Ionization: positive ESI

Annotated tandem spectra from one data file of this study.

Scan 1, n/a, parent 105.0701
LARGE at m/z 105.0699 [precursor].
SMALL at m/z 53.0635 77.0386 [C6H5+ loss of C2H4] 79.0540 [C6H7+ loss of C2H2] 95.0487 103.0542.
-> Ion formula C8H9+; adduct and structure open.

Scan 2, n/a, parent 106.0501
LARGE at m/z 60.0444 [C2H6NO+ loss of CH2O2] 88.0699 106.0497 [precursor].
SMALL at m/z 60.0743 70.0655 87.0629 88.0393 [C3H6NO2+ loss of H2O] 89.0756.
-> Ion C3H8NO3+, likely [M+H]+ of C3H7NO3; structure open. Class: Carboxylic acids and derivatives.
Possible structures for C3H7NO3 [M+H]+ (probability): SERINE, NC(CO)C(=O)O, p=0.48 | [(1S)-1-carboxyethyl]-oxidoazanium, CC([NH2+][O-])C(=O)O, p=0.04 | Isoserine, NCC(O)C(=O)O, p=0.03 | none of these, p=0.45

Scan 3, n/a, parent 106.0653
LARGE at m/z 65.0386 [C5H5+ loss of C2H3N] 106.0649 [precursor].
SMALL at m/z 60.0438 77.0385 [C6H5+ loss of CH3N] 81.0445 88.0755.
-> Ion formula C7H8N+; adduct and structure open.

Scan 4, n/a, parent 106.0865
LARGE at m/z 88.0757 [C4H10NO+ loss of H2O] 106.0864 [precursor].
SMALL at m/z 54.0340 70.0652 [C4H8N+ loss of 2 H2O] 86.1009 90.0736 96.0442.
-> Best structure, with high confidence: Diethanolamine, OCCNCCO (C4H11NO2, [M+H]+).
Possible structures for C4H11NO2 [M+H]+ (probability): Diethanolamine, OCCNCCO, p=0.90 | none of these, p=0.10

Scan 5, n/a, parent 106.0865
LARGE at m/z 106.0862 [precursor].
SMALL at m/z 58.0655 [C3H8N+ loss of CH4O2] 62.0688 88.0762 [C4H10NO+ loss of H2O].
-> Ion C4H12NO2+, likely [M+H]+ of C4H11NO2; structure open.
Possible structures for C4H11NO2 [M+H]+ (probability): 2-hydroxy-N,N-dimethylethanamine oxide, C[N+](C)([O-])CCO, p=0.49 | none of these, p=0.51

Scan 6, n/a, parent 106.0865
LARGE at m/z 88.0755 [C4H10NO+ loss of H2O] 106.0864 [precursor].
SMALL at m/z 70.0652 [C4H8N+ loss of 2 H2O].
-> Best structure, with high confidence: Diethanolamine, OCCNCCO (C4H11NO2, [M+H]+).
Possible structures for C4H11NO2 [M+H]+ (probability): Diethanolamine, OCCNCCO, p=0.95 | none of these, p=0.05

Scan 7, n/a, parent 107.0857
LARGE at m/z 107.0856 [precursor].
SMALL at m/z 65.0387 [C5H5+ loss of C3H6] 79.0543 [C6H7+ loss of C2H4] 91.0544 [C7H7+ loss of CH4] 105.0701.
-> Ion formula C8H11+; adduct and structure open.
Possible structures for C8H12O [M+H-H2O]+ (probability): 2,5-dimethylcyclohexa-2,4-dien-1-ol, CC1=CC=C(C)C(O)C1, p=0.07 | 1,5-dimethylcyclohexa-2,4-dien-1-ol, CC1=CC=CC(C)(O)C1, p=0.06 | 1,4-dimethylcyclohexa-2,4-dien-1-ol, CC1=CCC(C)(O)C=C1, p=0.05 | none of these, p=0.82

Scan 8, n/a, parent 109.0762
LARGE at m/z 109.0761 [precursor].
SMALL at m/z 67.0541 [C5H7+ loss of CH2N2] 68.0492 [C4H6N+ loss of C2H3N] 82.0529 82.0653 [C5H8N+ loss of HCN] 83.0604 [C4H7N2+ loss of C2H2] 93.0447 [C5H5N2+ loss of CH4].
-> Ion formula C6H9N2+; adduct and structure open.

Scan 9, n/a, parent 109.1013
LARGE at m/z 67.0543 [C5H7+ loss of C3H6] 109.1011 [precursor].
SMALL at m/z 79.0541 [C6H7+ loss of C2H6] 81.0699 [C6H9+ loss of C2H4] 91.0542 92.0499 107.0862.
-> Ion formula C8H13+; adduct and structure open.

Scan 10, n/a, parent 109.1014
LARGE at m/z 67.0542 [C5H7+ loss of C3H6] 109.1012 [precursor].
SMALL at m/z 53.0388 [C4H5+ loss of C4H8] 69.0706 77.0678 79.0542 [C6H7+ loss of C2H6] 81.0334 81.0699 [C6H9+ loss of C2H4] 91.0540 107.0853.
-> Ion formula C8H13+; adduct and structure open.

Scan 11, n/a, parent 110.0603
LARGE at m/z 110.0600 [precursor].
SMALL at m/z 68.9947 70.0290 [C3H4NO+ loss of C3H4] 82.0650 [C5H8N+ loss of CO] 93.0454.
-> Ion C6H8NO+, likely [M+H]+ of C6H7NO; structure open.
Possible structures for C6H7NO [M+H]+ (probability): Cn1cccc1C=O, p=0.41 | none of these, p=0.59

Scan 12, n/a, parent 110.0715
LARGE at m/z 110.0711 [precursor].
SMALL at m/z 56.0494 [C3H6N+ loss of C2H2N2] 60.0441 60.0573 70.0648 [C4H8N+ loss of CN2] 74.0965 80.0495 81.0445 [C4H5N2+ loss of CH3N] 83.0604 [C4H7N2+ loss of HCN] 84.0805 90.0914 93.0446 [C5H5N2+ loss of NH3] 97.9687.
-> Ion C5H8N3+, likely [M+H]+ of C5H7N3; structure open.
Possible structures for C5H7N3 [M+H]+ (probability): 3,4-diaminopyridine, N=c1cc[nH]cc1N, p=0.19 | none of these, p=0.81

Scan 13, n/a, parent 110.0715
LARGE at m/z 110.0712 [precursor].
SMALL at m/z 82.0526 82.0712 83.0603 [C4H7N2+ loss of HCN] 83.0852 92.0365 93.0447 [C5H5N2+ loss of NH3] 95.0497.
-> Ion C5H8N3+, likely [M+H]+ of C5H7N3; structure open.
Possible structures for C5H7N3 [M+H]+ (probability): 2-(1H-imidazol-5-yl)ethenamine, NC=Cc1cnc[nH]1, p=0.07 | 3,4-diaminopyridine, N=c1cc[nH]cc1N, p=0.04 | none of these, p=0.89

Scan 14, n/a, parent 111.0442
LARGE at m/z 83.0492 [C5H7O+ loss of CO] 111.0441 [precursor].
SMALL at m/z 53.0385 [C4H5+ loss of C2H2O2] 53.0709 55.0179 [C3H3O+ loss of C3H4O] 55.0541 [C4H7+ loss of C2O2] 67.0545 69.0334 69.0700 83.0857 91.0545.
-> Ion C6H7O2+, likely [M+H]+ of C6H6O2; structure open.
Possible structures for C6H6O2 [M+H]+ (probability): 2-Furanacetaldehyde, O=CCc1ccco1, p=0.39 | Hydroquinone, Oc1ccc(O)cc1, p=0.05 | Resorcinol, Oc1cccc(O)c1, p=0.04 | 2-(furan-3-yl)acetaldehyde, O=CCc1ccoc1, p=0.03 | none of these, p=0.49

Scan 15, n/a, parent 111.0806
LARGE at m/z 111.0806 [precursor].
SMALL at m/z 55.0184 [C3H3O+ loss of C4H8] 55.0541 [C4H7+ loss of C3H4O] 69.0343 [C4H5O+ loss of C3H6] 77.0387 [C6H5+ loss of CH6O] 83.0853 [C6H11+ loss of CO] 91.0545 93.0704 [C7H9+ loss of H2O].
-> Ion C7H11O+, likely [M+H]+ of C7H10O; structure open.
Possible structures for C7H12O2 [M+H-H2O]+ (probability): Cyclohexanecarboxylic acid, O=C(O)C1CCCCC1, p=0.11 | 4-Heptenoic acid, CCC=CCCC(=O)O, p=0.04 | none of these, p=0.85

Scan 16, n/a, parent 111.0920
LARGE at m/z 111.0916 [precursor].
SMALL at m/z 56.0500 [C3H6N+ loss of C3H5N] 65.0385 [C5H5+ loss of CH6N2] 66.0336 [C4H4N+ loss of C2H7N] 67.0541 [C5H7+ loss of CH4N2] 68.0490 [C4H6N+ loss of C2H5N] 70.0286 70.0656 [C4H8N+ loss of C2H3N] 81.0712 82.0529 82.0652 [C5H8N+ loss of CH3N] 83.0606 [C4H7N2+ loss of C2H4] 94.0400.
-> Ion formula C6H11N2+; adduct and structure open.

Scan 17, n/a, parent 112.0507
LARGE at m/z 112.0505 [precursor].
SMALL at m/z 70.0290 [C3H4NO+ loss of CH2N2] 94.0650 95.0239 [C4H3N2O+ loss of NH3] 110.0607.
-> Ion C4H6N3O+, likely [M+H]+ of C4H5N3O; structure open.
Possible structures for C4H5N3O [M+H]+ (probability): Isocytosine, Nc1nc(=O)cc[nH]1, p=0.36 | none of these, p=0.64

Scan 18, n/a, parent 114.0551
LARGE at m/z 56.0494 [C3H6N+ loss of C2H2O2] 86.0600 [C4H8NO+ loss of CO] 114.0548 [precursor].
SMALL at m/z 55.0540 74.0598 81.0444 90.0913 102.0545 111.0096.
-> Ion formula C5H8NO2+; adduct and structure open.

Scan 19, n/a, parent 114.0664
LARGE at m/z 114.0662 [precursor].
SMALL at m/z 71.0613 [C3H7N2+ loss of HNCO] 72.0442 [C3H6NO+ loss of CH2N2] 86.0711 [C3H8N3+ loss of CO].
-> Ion C4H8N3O+, likely [M+H]+ of C4H7N3O; structure open.
Possible structures for C4H7N3O [M+H]+ (probability): Creatinine, CN1CC(=O)NC1=N, p=0.30 | none of these, p=0.70

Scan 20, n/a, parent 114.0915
LARGE at m/z 114.0915 [precursor].
SMALL at m/z 68.0493 [C4H6N+ loss of C2H6O] 69.0702 [C5H9+ loss of CH3NO] 79.0544 [C6H7+ loss of H2O + NH3] 96.0805 [C6H10N+ loss of H2O] 97.0648 [C6H9O+ loss of NH3].
-> Ion formula C6H12NO+; adduct and structure open.
